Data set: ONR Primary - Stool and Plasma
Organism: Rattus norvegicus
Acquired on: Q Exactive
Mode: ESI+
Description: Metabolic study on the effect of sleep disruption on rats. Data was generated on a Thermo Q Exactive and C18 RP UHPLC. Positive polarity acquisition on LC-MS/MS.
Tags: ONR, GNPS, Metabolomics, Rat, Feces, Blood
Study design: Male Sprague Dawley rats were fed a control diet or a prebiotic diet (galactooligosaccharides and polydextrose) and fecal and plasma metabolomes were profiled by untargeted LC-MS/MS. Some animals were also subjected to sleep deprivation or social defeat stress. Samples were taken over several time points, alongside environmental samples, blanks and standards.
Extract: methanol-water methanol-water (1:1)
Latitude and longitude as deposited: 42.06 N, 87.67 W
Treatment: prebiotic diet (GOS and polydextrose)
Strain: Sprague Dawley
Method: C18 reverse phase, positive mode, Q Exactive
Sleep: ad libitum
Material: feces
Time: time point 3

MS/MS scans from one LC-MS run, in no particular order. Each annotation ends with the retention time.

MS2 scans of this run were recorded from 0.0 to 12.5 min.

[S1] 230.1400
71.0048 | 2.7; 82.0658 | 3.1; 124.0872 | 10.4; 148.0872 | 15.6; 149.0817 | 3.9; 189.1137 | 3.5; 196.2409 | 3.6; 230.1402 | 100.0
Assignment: The ion is C12H16N5+. Class: Diazines. Confidence 1.00. Retention time: 7.7 min.
Peaks:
230.1402 C12H16N5+ (precursor)
189.1137 C10H13N4+ loss of C2H3N
149.0817 C7H9N4+ loss of C5H7N
148.0872 C8H10N3+ loss of C4H6N2
124.0872 C6H10N3+
82.0658 C5H8N+

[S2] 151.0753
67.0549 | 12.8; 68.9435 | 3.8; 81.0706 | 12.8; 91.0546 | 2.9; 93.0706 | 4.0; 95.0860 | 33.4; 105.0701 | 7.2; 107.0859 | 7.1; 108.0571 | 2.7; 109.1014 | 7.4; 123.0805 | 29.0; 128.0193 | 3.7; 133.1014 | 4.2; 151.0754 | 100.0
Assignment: The ion is C9H11O2+. Confidence 1.00. Retention time: 6.8 min.
Possible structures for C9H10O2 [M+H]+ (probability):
2-Ethyl-4-(2-furanyl)-2-propenal, CCC(C=O)=Cc1ccco1 (12%)
2-methyl-3-(3-methylfuran-2-yl)prop-2-enal, CC(C=O)=Cc1occc1C (6%)
none of these (82%)
Peaks:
151.0754 C9H11O2+ (precursor)
123.0805 C8H11O+ loss of CO
107.0859 C8H11+ loss of CO2
105.0701 C8H9+ loss of CH2O2
95.0860 C7H11+ loss of C2O2
93.0706 C7H9+ loss of C2H2O2
91.0546 C7H7+ loss of C2H4O2
81.0706 C6H9+ loss of C3H2O2
67.0549 C5H7+ loss of C4H4O2

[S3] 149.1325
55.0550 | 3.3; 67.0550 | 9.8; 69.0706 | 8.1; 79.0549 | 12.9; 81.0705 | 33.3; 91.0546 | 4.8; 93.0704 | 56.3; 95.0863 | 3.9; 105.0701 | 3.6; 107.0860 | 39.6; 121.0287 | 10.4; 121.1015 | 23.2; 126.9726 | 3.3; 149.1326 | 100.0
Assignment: The ion is C11H17+. Confidence 1.00. Retention time: 6.6 min.
Peaks:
149.1326 C11H17+ (precursor)
121.1015 C9H13+ loss of C2H4
107.0860 C8H11+ loss of C3H6
105.0701 C8H9+ loss of C3H8
95.0863 C7H11+ loss of C4H6
93.0704 C7H9+ loss of C4H8
91.0546 C7H7+ loss of C4H10
81.0705 C6H9+ loss of C5H8
79.0549 C6H7+ loss of C5H10
69.0706 C5H9+ loss of C6H8
67.0550 C5H7+ loss of C6H10
55.0550 C4H7+ loss of C7H10

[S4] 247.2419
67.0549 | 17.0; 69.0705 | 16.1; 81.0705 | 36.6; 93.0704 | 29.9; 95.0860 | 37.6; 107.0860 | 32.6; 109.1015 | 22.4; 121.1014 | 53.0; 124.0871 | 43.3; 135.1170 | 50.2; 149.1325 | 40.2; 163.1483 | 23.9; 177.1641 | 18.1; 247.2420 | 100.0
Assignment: The ion is C18H31+. Confidence 1.00. Retention time: 6.8 min.
Peaks:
247.2420 C18H31+ (precursor)
177.1641 C13H21+ loss of C5H10
163.1483 C12H19+ loss of C6H12
149.1325 C11H17+ loss of C7H14
135.1170 C10H15+
121.1014 C9H13+
109.1015 C8H13+
107.0860 C8H11+
95.0860 C7H11+
93.0704 C7H9+
81.0705 C6H9+
69.0705 C5H9+
67.0549 C5H7+

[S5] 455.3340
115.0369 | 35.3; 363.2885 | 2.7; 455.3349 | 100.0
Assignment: The ion is C24H48NaO6+. Confidence 0.97. Retention time: 7.0 min.
Peaks:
455.3349 C24H48NaO6+ (precursor)
363.2885 C21H40NaO3+ loss of C3H8O3
115.0369 C3H8NaO3+

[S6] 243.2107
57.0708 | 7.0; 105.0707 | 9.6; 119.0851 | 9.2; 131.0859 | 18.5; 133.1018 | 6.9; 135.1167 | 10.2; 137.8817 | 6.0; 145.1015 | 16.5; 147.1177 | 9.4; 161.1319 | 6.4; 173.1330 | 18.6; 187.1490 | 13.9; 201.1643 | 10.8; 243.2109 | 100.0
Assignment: The ion is C18H27+. Confidence 0.93. Retention time: 6.7 min.
Possible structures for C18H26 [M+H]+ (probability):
octadeca-6,9,12-triyne, CCCCCC#CCC#CCC#CCCCCC (15%)
none of these (85%)
Peaks:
243.2109 C18H27+ (precursor)
201.1643 C15H21+ loss of C3H6
187.1490 C14H19+ loss of C4H8
173.1330 C13H17+ loss of C5H10
161.1319 C12H17+ loss of C6H10
147.1177 C11H15+ loss of C7H12
145.1015 C11H13+ loss of C7H14
135.1167 C10H15+
133.1018 C10H13+
131.0859 C10H11+
119.0851 C9H11+
105.0707 C8H9+
57.0708 C4H9+

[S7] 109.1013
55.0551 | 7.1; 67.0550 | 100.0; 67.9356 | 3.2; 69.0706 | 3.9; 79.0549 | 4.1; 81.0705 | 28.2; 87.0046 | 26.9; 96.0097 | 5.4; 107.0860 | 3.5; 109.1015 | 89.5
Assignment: The ion is C8H13+. Confidence 1.00. Retention time: 6.7 min.
Peaks:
109.1015 C8H13+ (precursor)
81.0705 C6H9+ loss of C2H4
79.0549 C6H7+ loss of C2H6
67.0550 C5H7+ loss of C3H6
55.0551 C4H7+ loss of C4H6

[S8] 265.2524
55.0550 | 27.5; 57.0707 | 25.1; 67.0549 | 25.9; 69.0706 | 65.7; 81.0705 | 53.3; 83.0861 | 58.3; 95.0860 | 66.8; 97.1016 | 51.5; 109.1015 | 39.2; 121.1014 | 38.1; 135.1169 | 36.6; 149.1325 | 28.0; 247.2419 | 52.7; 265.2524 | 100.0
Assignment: FA 18:1, C18H34O2, [M+H-H2O]+ (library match). Retention time: 6.9 min.
Peaks:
265.2524 C18H33O+ (precursor)
247.2419 C18H31+ loss of H2O
149.1325 C11H17+
135.1169 C10H15+
121.1014 C9H13+
109.1015 C8H13+
97.1016 C7H13+
95.0860 C7H11+
83.0861 C6H11+
81.0705 C6H9+
69.0706 C5H9+
67.0549 C5H7+
57.0707 C4H9+
55.0550 C4H7+

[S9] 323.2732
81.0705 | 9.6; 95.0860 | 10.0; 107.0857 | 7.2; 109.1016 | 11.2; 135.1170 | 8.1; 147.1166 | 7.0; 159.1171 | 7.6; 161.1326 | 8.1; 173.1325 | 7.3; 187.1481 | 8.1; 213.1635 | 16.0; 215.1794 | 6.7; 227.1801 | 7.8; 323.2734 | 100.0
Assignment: The ion is C24H35+. Confidence 0.94. Retention time: 6.6 min.
Peaks:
323.2734 C24H35+ (precursor)
227.1801 C17H23+ loss of C7H12
215.1794 C16H23+
213.1635 C16H21+
187.1481 C14H19+
173.1325 C13H17+
161.1326 C12H17+
159.1171 C12H15+
147.1166 C11H15+
135.1170 C10H15+
109.1016 C8H13+
107.0857 C8H11+
95.0860 C7H11+
81.0705 C6H9+

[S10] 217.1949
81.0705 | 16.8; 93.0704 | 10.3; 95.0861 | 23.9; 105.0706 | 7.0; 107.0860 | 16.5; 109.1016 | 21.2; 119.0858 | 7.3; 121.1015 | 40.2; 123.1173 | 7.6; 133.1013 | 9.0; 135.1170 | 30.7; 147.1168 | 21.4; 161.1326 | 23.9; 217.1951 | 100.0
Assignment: The ion is C16H25+. Confidence 1.00. Retention time: 6.7 min.
Peaks:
217.1951 C16H25+ (precursor)
161.1326 C12H17+ loss of C4H8
147.1168 C11H15+ loss of C5H10
135.1170 C10H15+ loss of C6H10
133.1013 C10H13+ loss of C6H12
123.1173 C9H15+ loss of C7H10
121.1015 C9H13+ loss of C7H12
119.0858 C9H11+ loss of C7H14
109.1016 C8H13+
107.0860 C8H11+
105.0706 C8H9+
95.0861 C7H11+
93.0704 C7H9+
81.0705 C6H9+

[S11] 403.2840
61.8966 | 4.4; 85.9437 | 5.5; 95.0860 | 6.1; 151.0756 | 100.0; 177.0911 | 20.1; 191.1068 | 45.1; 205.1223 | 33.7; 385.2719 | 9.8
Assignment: The ion is C25H39O4+. Confidence 1.00. Retention time: 7.1 min.
Peaks:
205.1223 C13H17O2+
191.1068 C12H15O2+
177.0911 C11H13O2+
151.0756 C9H11O2+
95.0860 C7H11+

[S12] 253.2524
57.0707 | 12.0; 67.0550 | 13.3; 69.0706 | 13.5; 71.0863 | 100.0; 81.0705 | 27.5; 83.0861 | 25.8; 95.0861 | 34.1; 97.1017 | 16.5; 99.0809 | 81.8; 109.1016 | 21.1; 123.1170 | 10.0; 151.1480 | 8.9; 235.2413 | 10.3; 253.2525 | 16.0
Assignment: The ion is C17H33O+. Confidence 1.00. Retention time: 7.0 min.
Peaks:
253.2525 C17H33O+ (precursor)
151.1480 C11H19+
123.1170 C9H15+
109.1016 C8H13+
99.0809 C6H11O+
97.1017 C7H13+
95.0861 C7H11+
83.0861 C6H11+
81.0705 C6H9+
71.0863 C5H11+
69.0706 C5H9+
67.0550 C5H7+
57.0707 C4H9+

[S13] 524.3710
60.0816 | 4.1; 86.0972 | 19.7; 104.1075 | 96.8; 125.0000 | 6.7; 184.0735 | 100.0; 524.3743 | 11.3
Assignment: lysophosphatidylcholine; LPC 18:0; C26H54NO7P; [M+H]+. The spectrum gives chain length, not branching or attachment site. Retention time: 6.9 min.
Peaks:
524.3743 C26H55NO7P+ (precursor)
184.0735 C5H15NO4P+
125.0000 C2H6O4P+
104.1075 C5H14NO+
86.0972 C5H12N+
60.0816 C3H10N+

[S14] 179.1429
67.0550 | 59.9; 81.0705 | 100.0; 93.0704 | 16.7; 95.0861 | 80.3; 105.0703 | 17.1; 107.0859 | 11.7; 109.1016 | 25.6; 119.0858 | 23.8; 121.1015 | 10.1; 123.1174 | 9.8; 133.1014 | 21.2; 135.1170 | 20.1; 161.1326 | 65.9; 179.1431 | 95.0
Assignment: The ion is C12H19O+. Confidence 1.00. Retention time: 7.1 min.
Peaks:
179.1431 C12H19O+ (precursor)
161.1326 C12H17+ loss of H2O
135.1170 C10H15+ loss of C2H4O
133.1014 C10H13+ loss of C2H6O
123.1174 C9H15+ loss of C3H4O
121.1015 C9H13+ loss of C3H6O
119.0858 C9H11+ loss of C3H8O
109.1016 C8H13+ loss of C4H6O
107.0859 C8H11+ loss of C4H8O
105.0703 C8H9+ loss of C4H10O
95.0861 C7H11+ loss of C5H8O
93.0704 C7H9+ loss of C5H10O
81.0705 C6H9+ loss of C6H10O
67.0550 C5H7+

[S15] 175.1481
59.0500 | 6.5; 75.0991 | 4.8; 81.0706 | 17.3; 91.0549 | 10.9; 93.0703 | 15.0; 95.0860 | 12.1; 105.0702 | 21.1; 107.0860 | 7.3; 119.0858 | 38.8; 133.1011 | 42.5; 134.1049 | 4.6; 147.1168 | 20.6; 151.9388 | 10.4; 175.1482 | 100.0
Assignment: The ion is C13H19+. Confidence 1.00. Retention time: 7.0 min.
Peaks:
175.1482 C13H19+ (precursor)
147.1168 C11H15+ loss of C2H4
133.1011 C10H13+ loss of C3H6
119.0858 C9H11+ loss of C4H8
107.0860 C8H11+ loss of C5H8
105.0702 C8H9+ loss of C5H10
95.0860 C7H11+ loss of C6H8
93.0703 C7H9+ loss of C6H10
91.0549 C7H7+ loss of C6H12
81.0706 C6H9+ loss of C7H10

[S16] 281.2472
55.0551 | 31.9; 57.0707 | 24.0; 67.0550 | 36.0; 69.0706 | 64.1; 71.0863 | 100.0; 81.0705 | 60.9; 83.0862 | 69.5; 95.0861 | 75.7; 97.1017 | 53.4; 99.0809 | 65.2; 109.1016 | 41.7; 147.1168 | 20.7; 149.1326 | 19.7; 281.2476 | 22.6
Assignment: The ion is C18H33O2+. Confidence 1.00. Retention time: 7.0 min.
Peaks:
281.2476 C18H33O2+ (precursor)
149.1326 C11H17+
147.1168 C11H15+
109.1016 C8H13+
99.0809 C6H11O+
97.1017 C7H13+
95.0861 C7H11+
83.0862 C6H11+
81.0705 C6H9+
71.0863 C5H11+
69.0706 C5H9+
67.0550 C5H7+
57.0707 C4H9+
55.0551 C4H7+

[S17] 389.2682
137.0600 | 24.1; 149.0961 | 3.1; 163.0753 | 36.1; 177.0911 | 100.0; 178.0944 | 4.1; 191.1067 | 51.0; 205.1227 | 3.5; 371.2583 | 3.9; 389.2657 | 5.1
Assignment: The ion is C24H37O4+. Confidence 0.96. Retention time: 6.8 min.
Peaks:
389.2657 C24H37O4+ (precursor)
191.1067 C12H15O2+
177.0911 C11H13O2+
163.0753 C10H11O2+
137.0600 C8H9O2+

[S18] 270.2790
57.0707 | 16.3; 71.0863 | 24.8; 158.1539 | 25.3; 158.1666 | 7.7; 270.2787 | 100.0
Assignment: C17H36NO+; most likely C17H35NO as [M+H]+. No structure assigned. Confidence 0.97. Retention time: 7.8 min.
Possible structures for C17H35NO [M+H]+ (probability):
N,N-bis(2-ethylhexyl)formamide, CCCCC(CC)CN(C=O)CC(CC)CCCC (28%)
N,N-dioctylformamide, CCCCCCCCN(C=O)CCCCCCCC (6%)
N-octylnonanamide, CCCCCCCCNC(=O)CCCCCCCC (4%)
none of these (62%)
Peaks:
270.2787 C17H36NO+ (precursor)
158.1539 C9H20NO+
71.0863 C5H11+
57.0707 C4H9+

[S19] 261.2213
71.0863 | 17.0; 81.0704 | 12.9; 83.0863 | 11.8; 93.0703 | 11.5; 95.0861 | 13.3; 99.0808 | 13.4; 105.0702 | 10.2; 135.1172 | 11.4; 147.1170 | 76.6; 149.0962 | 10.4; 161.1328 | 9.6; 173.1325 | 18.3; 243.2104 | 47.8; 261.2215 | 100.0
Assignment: The ion is C18H29O+. Another ion of the same compound would help confirm this. Confidence 0.97. Retention time: 6.7 min.
Peaks:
261.2215 C18H29O+ (precursor)
243.2104 C18H27+ loss of H2O
173.1325 C13H17+ loss of C5H12O
161.1328 C12H17+
149.0962 C10H13O+
147.1170 C11H15+
135.1172 C10H15+
105.0702 C8H9+
99.0808 C6H11O+
95.0861 C7H11+
93.0703 C7H9+
83.0863 C6H11+
81.0704 C6H9+
71.0863 C5H11+

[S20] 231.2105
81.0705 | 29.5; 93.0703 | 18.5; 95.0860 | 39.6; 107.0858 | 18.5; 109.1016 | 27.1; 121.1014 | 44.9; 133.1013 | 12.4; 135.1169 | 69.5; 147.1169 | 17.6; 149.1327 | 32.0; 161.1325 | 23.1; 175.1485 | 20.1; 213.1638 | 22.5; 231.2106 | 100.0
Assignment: The ion is C17H27+. Confidence 1.00. Retention time: 6.7 min.
Possible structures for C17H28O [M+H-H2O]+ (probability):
OC1(C2CCC3CCCCC3C2)C2CCCCC21 (11%)
8-(cyclohepten-1-yl)spiro[4.5]decan-8-ol, OC1(C2=CCCCCC2)CCC2(CCCC2)CC1 (5%)
di(cycloocten-1-yl)methanol, OC(C1=CCCCCCC1)C1=CCCCCCC1 (4%)
none of these (80%)
Peaks:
231.2106 C17H27+ (precursor)
175.1485 C13H19+ loss of C4H8
161.1325 C12H17+ loss of C5H10
149.1327 C11H17+ loss of C6H10
147.1169 C11H15+ loss of C6H12
135.1169 C10H15+ loss of C7H12
133.1013 C10H13+ loss of C7H14
121.1014 C9H13+
109.1016 C8H13+
107.0858 C8H11+
95.0860 C7H11+
93.0703 C7H9+
81.0705 C6H9+

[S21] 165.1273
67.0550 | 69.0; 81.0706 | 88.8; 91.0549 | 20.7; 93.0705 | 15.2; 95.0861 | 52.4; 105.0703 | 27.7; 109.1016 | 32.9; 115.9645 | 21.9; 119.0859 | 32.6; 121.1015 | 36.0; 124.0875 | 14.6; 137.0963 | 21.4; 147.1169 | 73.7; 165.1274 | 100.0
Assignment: The ion is C11H17O+. Confidence 1.00. Retention time: 7.1 min.
Peaks:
165.1274 C11H17O+ (precursor)
147.1169 C11H15+ loss of H2O
137.0963 C9H13O+ loss of C2H4
121.1015 C9H13+ loss of C2H4O
119.0859 C9H11+ loss of C2H6O
109.1016 C8H13+ loss of C3H4O
105.0703 C8H9+ loss of C3H8O
95.0861 C7H11+ loss of C4H6O
93.0705 C7H9+ loss of C4H8O
91.0549 C7H7+ loss of C4H10O
81.0706 C6H9+ loss of C5H8O
67.0550 C5H7+ loss of C6H10O

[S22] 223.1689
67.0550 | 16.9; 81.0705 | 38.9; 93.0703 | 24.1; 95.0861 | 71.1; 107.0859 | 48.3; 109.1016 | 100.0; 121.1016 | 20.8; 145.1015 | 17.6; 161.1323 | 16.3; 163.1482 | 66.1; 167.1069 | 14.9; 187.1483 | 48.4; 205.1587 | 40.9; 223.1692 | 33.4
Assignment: The ion is C14H23O2+. Confidence 1.00. Retention time: 6.7 min.
Peaks:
223.1692 C14H23O2+ (precursor)
205.1587 C14H21O+ loss of H2O
187.1483 C14H19+ loss of 2 H2O
167.1069 C10H15O2+ loss of C4H8
163.1482 C12H19+ loss of C2H4O2
161.1323 C12H17+ loss of C2H6O2
145.1015 C11H13+ loss of C3H10O2
121.1016 C9H13+
109.1016 C8H13+
107.0859 C8H11+
95.0861 C7H11+
93.0703 C7H9+
81.0705 C6H9+
67.0550 C5H7+

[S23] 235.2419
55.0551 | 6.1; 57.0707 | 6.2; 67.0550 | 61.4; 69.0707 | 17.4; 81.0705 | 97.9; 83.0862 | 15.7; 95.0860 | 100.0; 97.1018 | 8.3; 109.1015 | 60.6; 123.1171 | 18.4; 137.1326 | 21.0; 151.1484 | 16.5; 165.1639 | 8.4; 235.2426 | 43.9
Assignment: The ion is C17H31+. Confidence 1.00. Retention time: 7.0 min.
Possible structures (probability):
heptadeca-8,10-dien-7-ol, CCCCCCC=CC=CC(O)CCCCCC as [M+H-H2O]+ (12%)
heptadeca-9,11-dien-8-ol, CCCCCC=CC=CC(O)CCCCCCC as [M+H-H2O]+ (12%)
heptadeca-7,9-dien-6-ol, CCCCCCCC=CC=CC(O)CCCCC as [M+H-H2O]+ (12%)
3Z,6Z,9Z-Heptadecatriene, CCC=CCC=CCC=CCCCCCCC as [M+H]+ (8%)
none of these (56%)
Peaks:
235.2426 C17H31+ (precursor)
165.1639 C12H21+ loss of C5H10
151.1484 C11H19+ loss of C6H12
137.1326 C10H17+ loss of C7H14
123.1171 C9H15+
109.1015 C8H13+
97.1018 C7H13+
95.0860 C7H11+
83.0862 C6H11+
81.0705 C6H9+
69.0707 C5H9+
67.0550 C5H7+
57.0707 C4H9+
55.0551 C4H7+

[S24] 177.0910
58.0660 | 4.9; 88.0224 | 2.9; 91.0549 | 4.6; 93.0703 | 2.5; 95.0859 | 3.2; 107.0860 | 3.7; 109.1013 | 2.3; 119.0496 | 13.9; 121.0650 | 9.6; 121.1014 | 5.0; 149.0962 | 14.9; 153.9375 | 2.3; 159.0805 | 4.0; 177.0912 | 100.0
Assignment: The ion is C11H13O2+. Confidence 1.00. Retention time: 7.1 min.
Peaks:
177.0912 C11H13O2+ (precursor)
159.0805 C11H11O+ loss of H2O
149.0962 C10H13O+ loss of CO
121.1014 C9H13+ loss of C2O2
121.0650 C8H9O+ loss of C3H4O
119.0496 C8H7O+ loss of C3H6O
107.0860 C8H11+ loss of C3H2O2
95.0859 C7H11+ loss of C4H2O2
93.0703 C7H9+ loss of C4H4O2
91.0549 C7H7+ loss of C4H6O2

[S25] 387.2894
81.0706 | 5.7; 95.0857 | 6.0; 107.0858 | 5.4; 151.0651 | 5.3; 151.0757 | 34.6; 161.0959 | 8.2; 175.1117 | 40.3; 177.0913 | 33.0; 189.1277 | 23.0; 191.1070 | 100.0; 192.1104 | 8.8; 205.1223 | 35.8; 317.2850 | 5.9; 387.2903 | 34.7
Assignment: Ion formula probably C25H39O3+. Confidence 0.89. Retention time: 7.3 min.
Peaks:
387.2903 C25H39O3+ (precursor)
317.2850 C22H37O+ loss of C3H2O2
205.1223 C13H17O2+
191.1070 C12H15O2+
189.1277 C13H17O+
177.0913 C11H13O2+
175.1117 C12H15O+
161.0959 C11H13O+
151.0757 C9H11O2+
107.0858 C8H11+
95.0857 C7H11+
81.0706 C6H9+

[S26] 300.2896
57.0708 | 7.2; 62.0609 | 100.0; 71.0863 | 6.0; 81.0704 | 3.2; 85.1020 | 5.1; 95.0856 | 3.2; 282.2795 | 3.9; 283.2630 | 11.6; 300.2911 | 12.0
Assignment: Neutral formula C18H37NO2 ([M+H]+); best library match Palmitoylethanolamide, SMILES CCCCCCCCCCCCCCCC(=O)NCCO. In shorthand, NAE 16:0. The spectrum does not place double bonds or branches. Retention time: 7.2 min.
Peaks:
300.2911 C18H38NO2+ (precursor)
283.2630 C18H35O2+ loss of NH3
282.2795 C18H36NO+ loss of H2O
95.0856 C7H11+
85.1020 C6H13+
81.0704 C6H9+
71.0863 C5H11+
62.0609 C2H8NO+
57.0708 C4H9+

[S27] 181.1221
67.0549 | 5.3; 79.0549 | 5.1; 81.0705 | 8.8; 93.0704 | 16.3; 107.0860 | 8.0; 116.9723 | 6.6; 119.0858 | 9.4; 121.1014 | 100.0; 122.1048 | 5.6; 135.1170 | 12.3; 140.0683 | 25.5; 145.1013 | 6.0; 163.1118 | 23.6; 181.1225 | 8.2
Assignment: C11H17O2+; most likely C11H16O2 as [M+H]+. No structure assigned. Confidence 0.90. Retention time: 6.7 min.
Peaks:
181.1225 C11H17O2+ (precursor)
163.1118 C11H15O+ loss of H2O
145.1013 C11H13+ loss of 2 H2O
135.1170 C10H15+ loss of CH2O2
121.1014 C9H13+ loss of C2H4O2
119.0858 C9H11+ loss of C2H6O2
107.0860 C8H11+ loss of C3H6O2
93.0704 C7H9+ loss of C4H8O2
81.0705 C6H9+
79.0549 C6H7+
67.0549 C5H7+

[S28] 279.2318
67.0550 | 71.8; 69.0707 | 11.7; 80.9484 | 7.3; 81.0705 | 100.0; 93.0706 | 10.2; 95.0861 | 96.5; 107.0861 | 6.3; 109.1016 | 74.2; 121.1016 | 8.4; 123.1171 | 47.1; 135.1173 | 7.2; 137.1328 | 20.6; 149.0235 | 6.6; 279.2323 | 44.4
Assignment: The ion is C18H31O2+. Class: Fatty Acyls. Confidence 1.00. Retention time: 7.4 min.
Peaks:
279.2323 C18H31O2+ (precursor)
137.1328 C10H17+
135.1173 C10H15+
123.1171 C9H15+
121.1016 C9H13+
109.1016 C8H13+
107.0861 C8H11+
95.0861 C7H11+
93.0706 C7H9+
81.0705 C6H9+
69.0707 C5H9+
67.0550 C5H7+

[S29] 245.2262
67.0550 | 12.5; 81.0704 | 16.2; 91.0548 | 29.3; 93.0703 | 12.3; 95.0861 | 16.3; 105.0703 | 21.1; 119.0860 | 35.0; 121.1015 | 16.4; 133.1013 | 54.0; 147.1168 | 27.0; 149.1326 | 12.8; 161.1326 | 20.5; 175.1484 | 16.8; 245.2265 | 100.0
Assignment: The ion is C18H29+. Confidence 1.00. Retention time: 7.2 min.
Peaks:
245.2265 C18H29+ (precursor)
175.1484 C13H19+ loss of C5H10
161.1326 C12H17+ loss of C6H12
149.1326 C11H17+ loss of C7H12
147.1168 C11H15+ loss of C7H14
133.1013 C10H13+
121.1015 C9H13+
119.0860 C9H11+
105.0703 C8H9+
95.0861 C7H11+
93.0703 C7H9+
91.0548 C7H7+
81.0704 C6H9+
67.0550 C5H7+

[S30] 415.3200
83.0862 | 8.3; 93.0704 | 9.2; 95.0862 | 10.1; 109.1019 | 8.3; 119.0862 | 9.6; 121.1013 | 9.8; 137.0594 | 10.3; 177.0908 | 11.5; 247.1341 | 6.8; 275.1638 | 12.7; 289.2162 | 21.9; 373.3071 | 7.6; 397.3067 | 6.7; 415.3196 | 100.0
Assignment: The ion is C27H43O3+. Confidence 0.97. Retention time: 7.1 min.
Possible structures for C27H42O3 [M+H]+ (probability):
[2-(4,8,12-trimethyltridecyl)-2H-chromen-6-yl] acetate, CC(=O)Oc1ccc2c(c1)C=CC(CCCC(C)CCCC(C)CCCC(C)C)O2 (7%)
CCCCCCCCCC=CCC1(C)CCc2c(C)c(OC(C)=O)c(C)c(C)c2O1 (3%)
none of these (90%)
Peaks:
415.3196 C27H43O3+ (precursor)
289.2162 C19H29O2+
275.1638 C17H23O3+
247.1341 C15H19O3+
177.0908 C11H13O2+
137.0594 C8H9O2+
121.1013 C9H13+
119.0862 C9H11+
109.1019 C8H13+
95.0862 C7H11+
93.0704 C7H9+
83.0862 C6H11+
